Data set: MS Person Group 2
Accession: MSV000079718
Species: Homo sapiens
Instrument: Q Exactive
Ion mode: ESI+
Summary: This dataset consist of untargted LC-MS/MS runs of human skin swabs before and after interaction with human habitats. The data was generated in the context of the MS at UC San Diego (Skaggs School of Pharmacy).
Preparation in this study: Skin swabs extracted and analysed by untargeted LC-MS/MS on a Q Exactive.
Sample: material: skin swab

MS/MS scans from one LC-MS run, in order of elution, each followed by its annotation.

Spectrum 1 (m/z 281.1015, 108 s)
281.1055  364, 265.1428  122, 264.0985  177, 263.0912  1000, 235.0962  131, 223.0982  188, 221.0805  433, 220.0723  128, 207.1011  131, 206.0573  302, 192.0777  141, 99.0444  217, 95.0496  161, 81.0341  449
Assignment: Composition C14H17O6+; not identified further.
Peak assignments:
81.0341 C5H5O+
95.0496 C6H7O+
99.0444 C5H7O2+
192.0777 C11H12O3+•
206.0573 C11H10O4+•
207.1011 C12H15O3+ (loss of C2H2O3)
220.0723 C12H12O4+•
221.0805 C12H13O4+ (loss of C2H4O2)
235.0962 C13H15O4+ (loss of CH2O2)
263.0912 C14H15O5+ (loss of H2O)
264.0985 C14H16O5+•

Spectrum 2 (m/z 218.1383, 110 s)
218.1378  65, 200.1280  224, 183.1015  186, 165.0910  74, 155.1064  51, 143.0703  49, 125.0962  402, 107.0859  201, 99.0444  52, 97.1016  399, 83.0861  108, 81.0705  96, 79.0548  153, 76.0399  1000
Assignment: Composition C10H20NO4+; not identified further.
Peak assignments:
76.0399 C2H6NO2+
79.0548 C6H7+
81.0705 C6H9+
83.0861 C6H11+
97.1016 C7H13+
99.0444 C5H7O2+
107.0859 C8H11+
143.0703 C7H11O3+ (loss of C3H9NO)
155.1064 C9H15O2+ (loss of CH5NO2)
165.0910 C10H13O2+ (loss of 2 H2O + NH3)
183.1015 C10H15O3+ (loss of H2O + NH3)
200.1280 C10H18NO3+ (loss of H2O)
218.1378 C10H20NO4+ precursor

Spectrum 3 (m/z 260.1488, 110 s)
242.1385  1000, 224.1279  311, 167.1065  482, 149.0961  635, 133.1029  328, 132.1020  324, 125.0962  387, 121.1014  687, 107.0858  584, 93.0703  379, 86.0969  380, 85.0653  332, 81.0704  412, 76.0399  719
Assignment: Ion C12H22NO5+, likely [M+H]+ of C12H21NO5; structure open.
Peak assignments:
76.0399 C2H6NO2+
81.0704 C6H9+
85.0653 C5H9O+
86.0969 C5H12N+
93.0703 C7H9+
107.0858 C8H11+
132.1020 C6H14NO2+
149.0961 C10H13O+
167.1065 C10H15O2+ (loss of C2H7NO3)
224.1279 C12H18NO3+ (loss of 2 H2O)
242.1385 C12H20NO4+ (loss of H2O)
